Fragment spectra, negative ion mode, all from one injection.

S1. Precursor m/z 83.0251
strong (>30%): 83.0253 [precursor] 41.0146
medium (5-30%): 41.9986 [CNO- (loss of C2H3N)] 68.0018 [C2N2O-•] 40.0068 40.0194 [C2H2N- (loss of HNCO)]
weak (<5%): 65.0148 [C3HN2- (loss of H2O)] 61.0537 77.1038
The ion is C3H3N2O-. Estimated probability 1.00. It comes off at 0.2 min. Energy setting: 77.

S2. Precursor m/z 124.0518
strong (>30%): 41.0146 82.0413 [C3H4N3- (loss of C2H2O)] 82.0301 [C4H4NO- (loss of CH2N2)] 124.0518 [precursor]
medium (5-30%): 81.9168 41.9984 [CNO- (loss of C4H6N2)] 65.0146 [C3HN2- (loss of C2H5NO)]
The ion is C5H6N3O-. Estimated probability 1.00. It comes off at 0.3 min. Energy setting: 77.

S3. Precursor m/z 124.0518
strong (>30%): 41.0146 82.0411 [C3H4N3- (loss of C2H2O)] 82.0300 [C4H4NO- (loss of CH2N2)] 124.0515 [precursor]
medium (5-30%): 65.0147 [C3HN2- (loss of C2H5NO)] 41.9987 [CNO- (loss of C4H6N2)] 66.0103 83.0259 [C3H3N2O- (loss of C2H3N)]
weak (<5%): 46.9744
The ion is C5H6N3O-. Estimated probability 1.00. It comes off at 0.2 min. Energy setting: 77.

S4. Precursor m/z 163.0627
strong (>30%): 121.0525 [C5H5N4- (loss of C2H2O)] 82.0410 [C3H4N3- (loss of C4H3NO)] 41.9986 [CNO- (loss of C6H7N3)] 41.0146 65.0149 [C3HN2- (loss of C4H6N2O)]
C7H7N4O-; most likely C7H8N4O as [M-H]-. No structure assigned. Estimated probability 0.72. It comes off at 0.1 min. Energy setting: 77.
Candidates for C7H8N4O [M-H]-, with the chance of each: 2,5-dimethyl-1H-[1,2,4]triazolo[1,5-a]pyrimidin-7-one, Cc1cc(=O)n2[nH]c(C)nc2n1 (0.09); 3,7-dimethyl-1H-[1,2,4]triazolo[4,3-a]pyrimidin-5-one, Cc1cc(=O)n2c(C)n[nH]c2n1 (0.03); none of these (0.88)

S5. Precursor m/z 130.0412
strong (>30%): 130.0412 [precursor] 65.0147 [C3HN2- (loss of C4H3N)]
medium (5-30%): 89.0148 103.0306 64.0071 [C3N2-•] 41.0146 88.0198
The ion is C7H4N3-. Estimated probability 1.00. It comes off at 0.2 min. Energy setting: 77.

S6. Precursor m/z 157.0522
strong (>30%): 157.0520 [precursor] 130.0411 [C7H4N3- (loss of HCN)] 59.0140 65.0147 [C3HN2- (loss of C5H4N2)]
medium (5-30%): 115.0308 89.0145 66.0100 91.0306 [C5H3N2- (loss of C3H2N2)]
C8H5N4-; most likely C8H6N4 as [M-H]-. No structure assigned. Estimated probability 0.92. It comes off at 0.3 min. Energy setting: 77.
Candidates for C8H6N4 [M-H]-, with the chance of each: [3-(cyanoamino)phenyl]cyanamide, N#CNc1cccc(NC#N)c1 (0.05); [2-(cyanoamino)phenyl]cyanamide, N#CNc1ccccc1NC#N (0.05); quinoxaline-2,3-diimine, N=C1N=c2ccccc2=NC1=N (0.05); [4-(cyanoamino)phenyl]cyanamide, N#CNc1ccc(NC#N)cc1 (0.04); none of these (0.81)

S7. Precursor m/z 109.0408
strong (>30%): 67.0303 [C3H3N2- (loss of C2H2O)] 109.0409 [precursor]
medium (5-30%): 41.9986 [CNO- (loss of C4H5N)] 50.0038 [C3N- (loss of C2H5NO)] 82.0300 [C4H4NO- (loss of HCN)] 40.0193 [C2H2N- (loss of C3H3NO)] 58.0299 65.0146 [C3HN2- (loss of C2H4O)] 68.0144 [C3H2NO- (loss of C2H3N)]
C5H5N2O-; most likely C5H6N2O as [M-H]-. No structure assigned. Estimated probability 0.99. It comes off at 0.2 min. Energy setting: 77.
Candidates for C5H6N2O [M-H]-, with the chance of each: N-[(Z)-2-cyanoethenyl]acetamide, CC(=O)NC=CC#N (0.31); N-(1-cyanoethenyl)acetamide, C=C(C#N)NC(C)=O (0.08); none of these (0.61)

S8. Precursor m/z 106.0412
strong (>30%): 106.0413 [precursor] 41.0146
medium (5-30%): 65.0146 [C3HN2- (loss of C2H3N)]
weak (<5%): 64.0194 [C4H2N- (loss of CH2N2)] 64.0069
C5H4N3-; most likely C5H5N3 as [M-H]-. No structure assigned. Estimated probability 0.90. It comes off at 0.2 min. Energy setting: 77.
Candidates for C5H5N3 [M-H]-, with the chance of each: 5-ethynyl-1H-imidazol-2-amine, C#Cc1cnc(N)[nH]1 (0.11); CC(CC#N)=NC#N (in silico) (0.04); none of these (0.85)

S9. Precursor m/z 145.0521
strong (>30%): 118.0413 [C6H4N3- (loss of HCN)] 145.0519 [precursor]
medium (5-30%): 77.0149 [C4HN2- (loss of C3H4N2)]
weak (<5%): 64.0194 [C4H2N- (loss of C3H3N3)]
C7H5N4-; most likely C7H6N4 as [M-H]-. No structure assigned. Estimated probability 0.99. It comes off at 0.2 min. Energy setting: 77.

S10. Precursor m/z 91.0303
strong (>30%): 91.0303 [precursor] 50.0037 [C3N- (loss of C2H3N)]
medium (5-30%): 64.0195 [C4H2N- (loss of HCN)] 64.0070 [C3N2-•] 40.0193
weak (<5%): 65.0145 [C3HN2- (loss of C2H2)] 80.9601
The ion is C5H3N2-. Estimated probability 1.00. It comes off at 0.2 min. Energy setting: 77.

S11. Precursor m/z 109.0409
strong (>30%): 67.0303 [C3H3N2- (loss of C2H2O)] 109.0409 [precursor]
medium (5-30%): 82.0299 [C4H4NO- (loss of HCN)] 50.0037 [C3N- (loss of C2H5NO)] 58.0299 40.0194 [C2H2N- (loss of C3H3NO)] 41.9986 [CNO- (loss of C4H5N)]
weak (<5%): 65.0146 [C3HN2- (loss of C2H4O)] 68.0145 44.0143
C5H5N2O-; most likely C5H6N2O as [M-H]-. No structure assigned. Estimated probability 0.99. It comes off at 0.2 min. Energy setting: 77.
Candidates for C5H6N2O [M-H]-, with the chance of each: N-[(Z)-2-cyanoethenyl]acetamide, CC(=O)NC=CC#N (0.31); N-(1-cyanoethenyl)acetamide, C=C(C#N)NC(C)=O (0.08); none of these (0.61)

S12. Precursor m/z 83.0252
strong (>30%): 83.0252 [precursor] 41.0146
medium (5-30%): 41.9986 [CNO- (loss of C2H3N)] 40.0193 [C2H2N- (loss of HNCO)] 40.0067
weak (<5%): 68.0017 [C2N2O-•] 55.9734 65.0146 [C3HN2- (loss of H2O)] 62.0217
C3H3N2O-; most likely C3H4N2O as [M-H]-. No structure assigned. Estimated probability 0.98. It comes off at 0.2 min. Energy setting: 77.
Candidates for C3H4N2O [M-H]-, with the chance of each: N-cyanoacetamide, CC(=O)NC#N (0.25); none of these (0.75)

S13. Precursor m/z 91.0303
strong (>30%): 91.0304 [precursor] 50.0037 [C3N- (loss of C2H3N)]
medium (5-30%): 64.0194 [C4H2N- (loss of HCN)] 64.0068 [C3N2-•] 40.0194
C5H3N2-; most likely C5H4N2 as [M-H]-. No structure assigned. Estimated probability 0.98. It comes off at 0.2 min. Energy setting: 77.
Candidates for C5H4N2 [M-H]-, with the chance of each: Pyrrole-2-carbonitrile, N#Cc1ccc[nH]1 (0.08); 1H-pyrrole-3-carbonitrile, N#Cc1cc[nH]c1 (0.06); none of these (0.86)

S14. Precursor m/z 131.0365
strong (>30%): 131.0362 [precursor] 65.0146 [C3HN2- (loss of C3H2N2)] 64.0069 [C3N2-•] 90.0098 [C4N3- (loss of C2H3N)]
medium (5-30%): 89.0147 41.0148 40.0485 83.0247
The ion is C6H3N4-. Class: Organonitrogen compounds. Estimated probability 1.00. It comes off at 0.2 min. Energy setting: 77.

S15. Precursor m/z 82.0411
strong (>30%): 41.0146 82.0411 [precursor] 40.0193 [C2H2N- (loss of CH2N2)]
medium (5-30%): 48.0606
The ion is C3H4N3-. Estimated probability 0.96. It comes off at 0.2 min. Energy setting: 77.

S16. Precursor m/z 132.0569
strong (>30%): 67.0304 [C3H3N2- (loss of C4H3N)] 132.0572 [precursor] 91.0304 [C5H3N2- (loss of C2H3N)] 105.0462 [C6H5N2- (loss of HCN)] 65.0148 [C3HN2- (loss of C4H5N)] 50.0038 [C3N- (loss of C4H6N2)] 40.0193 [C2H2N- (loss of C5H4N2)]
medium (5-30%): 81.0459
The ion is C7H6N3-. Estimated probability 1.00. It comes off at 0.2 min. Energy setting: 77.

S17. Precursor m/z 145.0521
strong (>30%): 65.0147 [C3HN2- (loss of C4H4N2)] 118.0415 [C6H4N3- (loss of HCN)] 50.0039 [C3N- (loss of C4H5N3)]
medium (5-30%): 145.0530 [precursor]
C7H5N4-; most likely C7H6N4 as [M-H]-. No structure assigned. Estimated probability 0.96. It comes off at 0.3 min. Energy setting: 77.

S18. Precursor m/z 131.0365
strong (>30%): 131.0362 [precursor] 65.0146 [C3HN2- (loss of C3H2N2)] 89.0145
medium (5-30%): 64.0069 [C3N2-•] 90.0103 [C4N3- (loss of C2H3N)] 41.0146 77.0262 [C5H3N-•] 91.0469 105.9534 113.0856
The ion is C6H3N4-. Class: Organonitrogen compounds. Estimated probability 1.00. It comes off at 0.1 min. Energy setting: 77.

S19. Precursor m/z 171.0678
strong (>30%): 171.0681 [precursor] 65.0147 [C3HN2- (loss of C6H6N2)] 144.0570 [C8H6N3- (loss of HCN)]
medium (5-30%): 134.8671
C9H7N4-; most likely C9H8N4 as [M-H]-. No structure assigned. Estimated probability 0.93. It comes off at 0.2 min. Energy setting: 77.

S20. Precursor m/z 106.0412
strong (>30%): 106.0413 [precursor] 41.0146
medium (5-30%): 65.0146 [C3HN2- (loss of C2H3N)] 64.0194 [C4H2N- (loss of CH2N2)]
weak (<5%): 64.0069
C5H4N3-; most likely C5H5N3 as [M-H]-. No structure assigned. Estimated probability 0.90. It comes off at 0.2 min. Energy setting: 77.
Candidates for C5H5N3 [M-H]-, with the chance of each: 5-ethynyl-1H-imidazol-2-amine, C#Cc1cnc(N)[nH]1 (0.11); CC(CC#N)=NC#N (in silico) (0.04); none of these (0.85)

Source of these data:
Mass spectrometer: Thermo Orbitrap Exploris 240
Sample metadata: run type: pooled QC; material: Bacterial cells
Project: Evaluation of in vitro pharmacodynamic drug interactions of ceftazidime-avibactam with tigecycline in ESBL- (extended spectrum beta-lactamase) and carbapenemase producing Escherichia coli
